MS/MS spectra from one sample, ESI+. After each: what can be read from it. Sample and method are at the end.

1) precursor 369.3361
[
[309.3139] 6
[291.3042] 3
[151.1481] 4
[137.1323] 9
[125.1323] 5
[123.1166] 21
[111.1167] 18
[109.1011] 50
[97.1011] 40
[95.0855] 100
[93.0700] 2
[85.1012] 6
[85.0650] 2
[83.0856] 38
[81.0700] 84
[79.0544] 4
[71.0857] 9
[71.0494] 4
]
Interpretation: The ion is C23H45O3+. Observed at 11.1 min.
Annotated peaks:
- m/z 71.0857 C5H11+
- m/z 79.0544 C6H7+
- m/z 81.0700 C6H9+
- m/z 83.0856 C6H11+
- m/z 85.1012 C6H13+
- m/z 95.0855 C7H11+
- m/z 97.1011 C7H13+
- m/z 109.1011 C8H13+
- m/z 111.1167 C8H15+
- m/z 125.1323 C9H17+
- m/z 137.1323 C10H17+
- m/z 151.1481 C11H19+
- m/z 309.3139 C21H41O+

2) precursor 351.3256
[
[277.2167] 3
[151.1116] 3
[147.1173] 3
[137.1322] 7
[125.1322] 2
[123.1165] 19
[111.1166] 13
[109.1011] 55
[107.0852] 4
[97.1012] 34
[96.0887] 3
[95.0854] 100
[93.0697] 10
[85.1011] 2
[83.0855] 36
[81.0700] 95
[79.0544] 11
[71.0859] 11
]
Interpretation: The ion is C23H43O2+. Observed at 11.1 min.
Annotated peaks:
- m/z 71.0859 C5H11+
- m/z 79.0544 C6H7+
- m/z 81.0700 C6H9+
- m/z 83.0855 C6H11+
- m/z 93.0697 C7H9+
- m/z 95.0854 C7H11+
- m/z 97.1012 C7H13+
- m/z 109.1011 C8H13+
- m/z 111.1166 C8H15+
- m/z 137.1322 C10H17+

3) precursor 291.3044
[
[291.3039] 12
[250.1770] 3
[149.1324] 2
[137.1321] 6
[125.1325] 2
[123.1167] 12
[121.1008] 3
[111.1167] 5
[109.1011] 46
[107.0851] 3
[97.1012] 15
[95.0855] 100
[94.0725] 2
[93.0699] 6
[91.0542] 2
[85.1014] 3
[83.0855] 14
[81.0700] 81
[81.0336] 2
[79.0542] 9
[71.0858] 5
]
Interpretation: The ion is C21H39+. Observed at 11.1 min.
Annotated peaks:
- m/z 71.0858 C5H11+
- m/z 79.0542 C6H7+
- m/z 81.0700 C6H9+
- m/z 83.0855 C6H11+
- m/z 93.0699 C7H9+
- m/z 95.0855 C7H11+
- m/z 97.1012 C7H13+
- m/z 109.1011 C8H13+
- m/z 111.1167 C8H15+
- m/z 137.1321 C10H17+
- m/z 291.3039 C21H39+ precursor

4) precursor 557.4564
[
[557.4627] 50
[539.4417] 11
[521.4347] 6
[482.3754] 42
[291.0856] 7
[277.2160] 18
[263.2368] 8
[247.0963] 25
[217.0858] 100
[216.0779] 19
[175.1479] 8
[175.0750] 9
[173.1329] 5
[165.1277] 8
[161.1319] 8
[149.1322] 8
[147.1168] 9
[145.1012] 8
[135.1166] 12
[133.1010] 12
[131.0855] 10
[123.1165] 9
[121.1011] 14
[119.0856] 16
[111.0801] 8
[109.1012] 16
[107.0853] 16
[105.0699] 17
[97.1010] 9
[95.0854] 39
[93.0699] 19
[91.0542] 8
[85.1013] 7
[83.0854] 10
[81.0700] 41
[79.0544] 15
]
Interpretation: Unassigned. Observed at 11.1 min.

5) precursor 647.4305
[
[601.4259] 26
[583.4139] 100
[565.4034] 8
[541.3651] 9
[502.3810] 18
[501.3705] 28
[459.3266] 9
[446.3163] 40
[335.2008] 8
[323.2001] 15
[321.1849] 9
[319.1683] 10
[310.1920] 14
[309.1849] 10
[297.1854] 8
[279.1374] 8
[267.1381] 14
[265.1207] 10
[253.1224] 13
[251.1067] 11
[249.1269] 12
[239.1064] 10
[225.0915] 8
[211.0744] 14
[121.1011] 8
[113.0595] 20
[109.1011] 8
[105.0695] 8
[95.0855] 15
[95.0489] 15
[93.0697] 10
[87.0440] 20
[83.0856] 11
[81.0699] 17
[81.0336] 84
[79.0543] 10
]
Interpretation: C41H59O6+ fits the precursor and fragments; [M+H]+ of C41H58O6. Structure not assigned. Observed at 11.2 min.
Annotated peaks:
- m/z 79.0543 C6H7+
- m/z 81.0336 C5H5O+
- m/z 81.0699 C6H9+
- m/z 83.0856 C6H11+
- m/z 87.0440 C4H7O2+
- m/z 93.0697 C7H9+
- m/z 95.0489 C6H7O+
- m/z 95.0855 C7H11+
- m/z 105.0695 C8H9+
- m/z 109.1011 C8H13+
- m/z 113.0595 C6H9O2+
- m/z 211.0744 C14H11O2+
- m/z 225.0915 C15H13O2+
- m/z 239.1064 C16H15O2+
- m/z 249.1269 C18H17O+
- m/z 251.1067 C17H15O2+
- m/z 253.1224 C17H17O2+
- m/z 267.1381 C18H19O2+
- m/z 279.1374 C19H19O2+
- m/z 297.1854 C20H25O2+
- m/z 309.1849 C21H25O2+
- m/z 310.1920 C21H26O2+•
- m/z 319.1683 C22H23O2+
- m/z 321.1849 C22H25O2+
- m/z 323.2001 C22H27O2+
- m/z 335.2008 C23H27O2+
- m/z 446.3163 C31H42O2+•
- m/z 459.3266 C32H43O2+
- m/z 501.3705 C35H49O2+
- m/z 502.3810 C35H50O2+•
- m/z 565.4034 C40H53O2+
- m/z 583.4139 C40H55O3+
- m/z 601.4259 C40H57O4+

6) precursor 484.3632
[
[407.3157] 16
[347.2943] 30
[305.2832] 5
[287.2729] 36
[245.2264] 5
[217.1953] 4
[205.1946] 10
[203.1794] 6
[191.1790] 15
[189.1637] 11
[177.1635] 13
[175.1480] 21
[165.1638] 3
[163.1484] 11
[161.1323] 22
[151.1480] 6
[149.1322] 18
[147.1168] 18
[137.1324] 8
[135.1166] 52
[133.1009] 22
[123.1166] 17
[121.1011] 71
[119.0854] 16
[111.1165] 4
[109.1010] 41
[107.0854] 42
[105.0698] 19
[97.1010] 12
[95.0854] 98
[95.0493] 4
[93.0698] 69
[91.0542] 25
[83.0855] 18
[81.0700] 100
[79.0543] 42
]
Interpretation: The ion is C27H50NO6+. Observed at 11.2 min.
Annotated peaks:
- m/z 79.0543 C6H7+
- m/z 81.0700 C6H9+
- m/z 83.0855 C6H11+
- m/z 91.0542 C7H7+
- m/z 93.0698 C7H9+
- m/z 95.0854 C7H11+
- m/z 97.1010 C7H13+
- m/z 105.0698 C8H9+
- m/z 107.0854 C8H11+
- m/z 109.1010 C8H13+
- m/z 111.1165 C8H15+
- m/z 119.0854 C9H11+
- m/z 137.1324 C10H17+
- m/z 147.1168 C11H15+
- m/z 149.1322 C11H17+
- m/z 151.1480 C11H19+
- m/z 161.1323 C12H17+
- m/z 163.1484 C12H19+
- m/z 175.1480 C13H19+
- m/z 177.1635 C13H21+
- m/z 189.1637 C14H21+
- m/z 191.1790 C14H23+
- m/z 203.1794 C15H23+
- m/z 205.1946 C15H25+
- m/z 245.2264 C18H29+
- m/z 287.2729 C21H35+
- m/z 305.2832 C21H37O+
- m/z 347.2943 C23H39O2+
- m/z 407.3157 C25H43O4+

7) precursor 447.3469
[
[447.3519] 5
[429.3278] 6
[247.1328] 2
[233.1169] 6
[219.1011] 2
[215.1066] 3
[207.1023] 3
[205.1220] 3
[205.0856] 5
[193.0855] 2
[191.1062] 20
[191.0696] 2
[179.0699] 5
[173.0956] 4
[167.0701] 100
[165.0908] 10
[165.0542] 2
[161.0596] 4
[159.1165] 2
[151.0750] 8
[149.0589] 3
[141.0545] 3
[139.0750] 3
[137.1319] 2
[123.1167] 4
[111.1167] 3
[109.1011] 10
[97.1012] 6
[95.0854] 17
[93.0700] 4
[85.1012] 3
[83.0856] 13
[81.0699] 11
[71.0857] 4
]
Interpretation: Tentative composition C28H47O4+. Observed at 11.3 min.
Annotated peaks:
- m/z 71.0857 C5H11+
- m/z 81.0699 C6H9+
- m/z 83.0856 C6H11+
- m/z 95.0854 C7H11+
- m/z 97.1012 C7H13+
- m/z 109.1011 C8H13+
- m/z 151.0750 C9H11O2+
- m/z 165.0908 C10H13O2+
- m/z 167.0701 C9H11O3+
- m/z 173.0956 C12H13O+
- m/z 179.0699 C10H11O3+
- m/z 191.1062 C12H15O2+
- m/z 205.0856 C12H13O3+
- m/z 233.1169 C14H17O3+

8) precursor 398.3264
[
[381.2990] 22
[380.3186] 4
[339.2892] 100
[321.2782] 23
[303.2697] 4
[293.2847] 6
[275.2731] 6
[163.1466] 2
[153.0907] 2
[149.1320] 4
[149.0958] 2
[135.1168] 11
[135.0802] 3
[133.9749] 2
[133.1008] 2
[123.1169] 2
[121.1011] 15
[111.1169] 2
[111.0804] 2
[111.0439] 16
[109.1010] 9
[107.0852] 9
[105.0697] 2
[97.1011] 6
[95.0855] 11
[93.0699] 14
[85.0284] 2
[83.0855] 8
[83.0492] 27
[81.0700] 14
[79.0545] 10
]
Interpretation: The ion is C23H44NO4+. Observed at 11.3 min.
Annotated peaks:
- m/z 79.0545 C6H7+
- m/z 81.0700 C6H9+
- m/z 83.0492 C5H7O+
- m/z 83.0855 C6H11+
- m/z 93.0699 C7H9+
- m/z 95.0855 C7H11+
- m/z 97.1011 C7H13+
- m/z 107.0852 C8H11+
- m/z 109.1010 C8H13+
- m/z 111.0439 C6H7O2+
- m/z 275.2731 C20H35+
- m/z 321.2782 C21H37O2+
- m/z 339.2892 C21H39O3+
- m/z 381.2990 C23H41O4+

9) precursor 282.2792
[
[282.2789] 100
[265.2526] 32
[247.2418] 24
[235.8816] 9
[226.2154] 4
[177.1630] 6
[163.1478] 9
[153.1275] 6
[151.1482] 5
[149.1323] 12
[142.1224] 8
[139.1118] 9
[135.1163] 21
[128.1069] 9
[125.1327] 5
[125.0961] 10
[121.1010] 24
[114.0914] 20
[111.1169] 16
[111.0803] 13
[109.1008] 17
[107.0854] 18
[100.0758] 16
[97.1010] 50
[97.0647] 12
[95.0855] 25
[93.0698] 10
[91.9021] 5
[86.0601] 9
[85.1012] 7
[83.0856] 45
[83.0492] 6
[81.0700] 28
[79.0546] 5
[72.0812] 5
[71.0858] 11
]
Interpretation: The ion is C18H36NO+. Likely class: Fatty Acyls. Observed at 11.3 min.
Annotated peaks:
- m/z 71.0858 C5H11+
- m/z 72.0812 C4H10N+
- m/z 79.0546 C6H7+
- m/z 81.0700 C6H9+
- m/z 83.0492 C5H7O+
- m/z 83.0856 C6H11+
- m/z 85.1012 C6H13+
- m/z 86.0601 C4H8NO+
- m/z 93.0698 C7H9+
- m/z 95.0855 C7H11+
- m/z 97.0647 C6H9O+
- m/z 97.1010 C7H13+
- m/z 100.0758 C5H10NO+
- m/z 107.0854 C8H11+
- m/z 109.1008 C8H13+
- m/z 111.0803 C7H11O+
- m/z 111.1169 C8H15+
- m/z 114.0914 C6H12NO+
- m/z 125.0961 C8H13O+
- m/z 125.1327 C9H17+
- m/z 128.1069 C7H14NO+
- m/z 139.1118 C9H15O+
- m/z 142.1224 C8H16NO+
- m/z 149.1323 C11H17+
- m/z 151.1482 C11H19+
- m/z 153.1275 C10H17O+
- m/z 226.2154 C14H28NO+
- m/z 247.2418 C18H31+
- m/z 265.2526 C18H33O+
- m/z 282.2789 C18H36NO+ precursor

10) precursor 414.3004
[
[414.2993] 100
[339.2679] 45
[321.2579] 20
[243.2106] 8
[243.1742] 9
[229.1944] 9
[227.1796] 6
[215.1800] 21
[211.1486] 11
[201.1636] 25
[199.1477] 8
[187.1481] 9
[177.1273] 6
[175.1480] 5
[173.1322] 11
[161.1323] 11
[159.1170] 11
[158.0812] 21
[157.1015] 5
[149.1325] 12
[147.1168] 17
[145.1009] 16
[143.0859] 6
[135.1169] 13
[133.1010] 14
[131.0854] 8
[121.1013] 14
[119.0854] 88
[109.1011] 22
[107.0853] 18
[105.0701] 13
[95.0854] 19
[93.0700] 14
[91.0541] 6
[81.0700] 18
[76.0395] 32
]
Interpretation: The ion is C26H40NO3+. Likely class: Steroids and steroid derivatives. Observed at 11.4 min.
Annotated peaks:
- m/z 76.0395 C2H6NO2+
- m/z 81.0700 C6H9+
- m/z 91.0541 C7H7+
- m/z 93.0700 C7H9+
- m/z 95.0854 C7H11+
- m/z 105.0701 C8H9+
- m/z 107.0853 C8H11+
- m/z 109.1011 C8H13+
- m/z 119.0854 C9H11+
- m/z 131.0854 C10H11+
- m/z 143.0859 C11H11+
- m/z 145.1009 C11H13+
- m/z 147.1168 C11H15+
- m/z 149.1325 C11H17+
- m/z 157.1015 C12H13+
- m/z 158.0812 C7H12NO3+
- m/z 159.1170 C12H15+
- m/z 161.1323 C12H17+
- m/z 173.1322 C13H17+
- m/z 175.1480 C13H19+
- m/z 177.1273 C12H17O+
- m/z 187.1481 C14H19+
- m/z 199.1477 C15H19+
- m/z 201.1636 C15H21+
- m/z 211.1486 C16H19+
- m/z 215.1800 C16H23+
- m/z 227.1796 C17H23+
- m/z 229.1944 C17H25+
- m/z 243.1742 C17H23O+
- m/z 243.2106 C18H27+
- m/z 321.2579 C24H33+
- m/z 339.2679 C24H35O+
- m/z 414.2993 C26H40NO3+ precursor

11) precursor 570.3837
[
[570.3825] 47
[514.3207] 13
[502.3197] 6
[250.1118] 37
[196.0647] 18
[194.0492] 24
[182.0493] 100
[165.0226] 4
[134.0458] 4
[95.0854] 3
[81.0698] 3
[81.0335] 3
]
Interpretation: Unknown. Observed at 11.4 min.

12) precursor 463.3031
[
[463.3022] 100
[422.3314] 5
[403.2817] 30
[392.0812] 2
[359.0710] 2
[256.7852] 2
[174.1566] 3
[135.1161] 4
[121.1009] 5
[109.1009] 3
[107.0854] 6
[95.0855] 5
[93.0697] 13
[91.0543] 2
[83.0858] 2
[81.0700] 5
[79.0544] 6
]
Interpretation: Likely formula C25H44O6 ([M+Na]+, ion C25H44NaO6+). Observed at 11.4 min.
Annotated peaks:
- m/z 79.0544 C6H7+
- m/z 81.0700 C6H9+
- m/z 83.0858 C6H11+
- m/z 91.0543 C7H7+
- m/z 93.0697 C7H9+
- m/z 95.0855 C7H11+
- m/z 107.0854 C8H11+
- m/z 109.1009 C8H13+
- m/z 403.2817 C23H40NaO4+
- m/z 463.3022 C25H44NaO6+ precursor

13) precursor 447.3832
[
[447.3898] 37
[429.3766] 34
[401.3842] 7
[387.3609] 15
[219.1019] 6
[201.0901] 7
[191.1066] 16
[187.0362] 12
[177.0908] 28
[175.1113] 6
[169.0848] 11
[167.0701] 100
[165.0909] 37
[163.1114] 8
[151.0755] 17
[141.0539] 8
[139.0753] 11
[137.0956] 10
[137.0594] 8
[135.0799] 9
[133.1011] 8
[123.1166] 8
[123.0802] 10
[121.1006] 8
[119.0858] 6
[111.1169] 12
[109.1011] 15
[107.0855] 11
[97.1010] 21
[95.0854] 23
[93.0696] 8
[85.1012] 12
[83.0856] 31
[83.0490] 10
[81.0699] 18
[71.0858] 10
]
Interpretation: The ion is C29H51O3+. Observed at 11.4 min.
Chance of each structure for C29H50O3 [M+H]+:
- CC1=C(C)C(=O)C2(CCC(C)CCCC(C)CCCC(C)CCCC(C)C)OC2(C)C1=O, p=13%
- Tocopherylquinone, CC1=C(C)C(=O)C(CCC(C)(O)CCCC(C)CCCC(C)CCCC(C)C)=C(C)C1=O, p=7%
- CC1=C(C)C2=C(CCC(C)(CCCC(C)CCCC(C)CCCC(C)C)O2)C(C)(O)C1=O, p=7%
- CC1=C(C)C(C)(O)C(=O)C2=C1OC(C)(CCCC(C)CCCC(C)CCCC(C)C)CC2, p=3%
- other, p=70%
Annotated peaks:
- m/z 71.0858 C5H11+
- m/z 81.0699 C6H9+
- m/z 83.0490 C5H7O+
- m/z 83.0856 C6H11+
- m/z 85.1012 C6H13+
- m/z 93.0696 C7H9+
- m/z 95.0854 C7H11+
- m/z 97.1010 C7H13+
- m/z 107.0855 C8H11+
- m/z 109.1011 C8H13+
- m/z 111.1169 C8H15+
- m/z 119.0858 C9H11+
- m/z 123.0802 C8H11O+
- m/z 135.0799 C9H11O+
- m/z 137.0594 C8H9O2+
- m/z 137.0956 C9H13O+
- m/z 139.0753 C8H11O2+
- m/z 141.0539 C7H9O3+
- m/z 151.0755 C9H11O2+
- m/z 163.1114 C11H15O+
- m/z 165.0909 C10H13O2+
- m/z 167.0701 C9H11O3+
- m/z 175.1113 C12H15O+
- m/z 177.0908 C11H13O2+
- m/z 191.1066 C12H15O2+
- m/z 387.3609 C27H47O+

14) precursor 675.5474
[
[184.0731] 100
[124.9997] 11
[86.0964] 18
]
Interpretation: Unassigned. Observed at 11.5 min.

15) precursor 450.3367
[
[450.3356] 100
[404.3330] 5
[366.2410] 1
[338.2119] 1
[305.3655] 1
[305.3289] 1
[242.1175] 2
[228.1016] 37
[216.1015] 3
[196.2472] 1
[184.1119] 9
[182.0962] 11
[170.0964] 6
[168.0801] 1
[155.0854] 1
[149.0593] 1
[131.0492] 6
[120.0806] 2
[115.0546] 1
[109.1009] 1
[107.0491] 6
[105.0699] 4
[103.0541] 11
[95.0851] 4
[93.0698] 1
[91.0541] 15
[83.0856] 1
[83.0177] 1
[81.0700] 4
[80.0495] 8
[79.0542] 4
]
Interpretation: The ion is C30H44NO2+. Observed at 11.5 min.
Annotated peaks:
- m/z 79.0542 C6H7+
- m/z 80.0495 C5H6N+
- m/z 81.0700 C6H9+
- m/z 91.0541 C7H7+
- m/z 95.0851 C7H11+
- m/z 103.0541 C8H7+
- m/z 105.0699 C8H9+
- m/z 107.0491 C7H7O+
- m/z 120.0806 C8H10N+
- m/z 131.0492 C9H7O+
- m/z 170.0964 C12H12N+
- m/z 182.0962 C13H12N+
- m/z 184.1119 C13H14N+
- m/z 216.1015 C13H14NO2+
- m/z 228.1016 C14H14NO2+
- m/z 242.1175 C15H16NO2+
- m/z 450.3356 C30H44NO2+ precursor

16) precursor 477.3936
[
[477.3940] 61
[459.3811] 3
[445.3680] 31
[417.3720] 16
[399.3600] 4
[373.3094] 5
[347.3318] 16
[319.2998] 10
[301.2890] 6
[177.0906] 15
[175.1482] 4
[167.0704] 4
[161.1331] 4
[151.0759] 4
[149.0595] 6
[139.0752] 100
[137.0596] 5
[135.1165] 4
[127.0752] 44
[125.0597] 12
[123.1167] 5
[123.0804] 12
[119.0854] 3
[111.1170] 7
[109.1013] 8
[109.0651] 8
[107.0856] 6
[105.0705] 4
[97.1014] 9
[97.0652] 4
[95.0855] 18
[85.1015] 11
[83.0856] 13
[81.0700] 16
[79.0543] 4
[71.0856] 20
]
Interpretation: The ion is C30H53O4+. Observed at 11.5 min.
Annotated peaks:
- m/z 71.0856 C5H11+
- m/z 79.0543 C6H7+
- m/z 81.0700 C6H9+
- m/z 83.0856 C6H11+
- m/z 85.1015 C6H13+
- m/z 95.0855 C7H11+
- m/z 97.1014 C7H13+
- m/z 107.0856 C8H11+
- m/z 109.0651 C7H9O+
- m/z 109.1013 C8H13+
- m/z 111.1170 C8H15+
- m/z 123.0804 C8H11O+
- m/z 125.0597 C7H9O2+
- m/z 127.0752 C7H11O2+
- m/z 137.0596 C8H9O2+
- m/z 139.0752 C8H11O2+
- m/z 149.0595 C9H9O2+
- m/z 151.0759 C9H11O2+
- m/z 167.0704 C9H11O3+
- m/z 177.0906 C11H13O2+
- m/z 301.2890 C22H37+
- m/z 319.2998 C22H39O+
- m/z 373.3094 C25H41O2+
- m/z 417.3720 C28H49O2+
- m/z 445.3680 C29H49O3+
- m/z 477.3940 C30H53O4+ precursor

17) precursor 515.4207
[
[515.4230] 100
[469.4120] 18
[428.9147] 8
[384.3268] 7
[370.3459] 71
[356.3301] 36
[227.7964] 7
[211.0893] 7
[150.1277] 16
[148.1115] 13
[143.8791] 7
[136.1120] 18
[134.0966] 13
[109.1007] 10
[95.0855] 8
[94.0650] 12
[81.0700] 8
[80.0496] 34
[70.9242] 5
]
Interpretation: The ion is C32H55N2O3+. Likely class: Carboxylic acids and derivatives. Observed at 11.5 min.
Annotated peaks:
- m/z 80.0496 C5H6N+
- m/z 81.0700 C6H9+
- m/z 94.0650 C6H8N+
- m/z 95.0855 C7H11+
- m/z 109.1007 C8H13+
- m/z 134.0966 C9H12N+
- m/z 136.1120 C9H14N+
- m/z 148.1115 C10H14N+
- m/z 150.1277 C10H16N+
- m/z 356.3301 C25H42N+
- m/z 370.3459 C26H44N+
- m/z 384.3268 C26H42NO+
- m/z 515.4230 C32H55N2O3+ precursor

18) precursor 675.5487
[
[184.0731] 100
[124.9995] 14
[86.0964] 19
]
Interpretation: Unknown. Observed at 11.6 min.

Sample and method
The study covers: Homo sapiens, Solanum lycopersicum
MS platform: Q Exactive
Study design: Benchmark dataset of mixtures of four extracts (human serum reference material, two human fecal samples, tomato seedling) combined at defined ratios. Runs were acquired on a Q Exactive under three chromatographic conditions to test ordination methods on gradients of sample proportions.
Sample: extract: 70/30 methanol/water, SPE; group: mixture percent fecal 1_fecal 2_tomato_serum: 75_0_0_25; method: C18-RTshift chromatography, positive mode, Q Exactive; material: mixture of extracts
Title: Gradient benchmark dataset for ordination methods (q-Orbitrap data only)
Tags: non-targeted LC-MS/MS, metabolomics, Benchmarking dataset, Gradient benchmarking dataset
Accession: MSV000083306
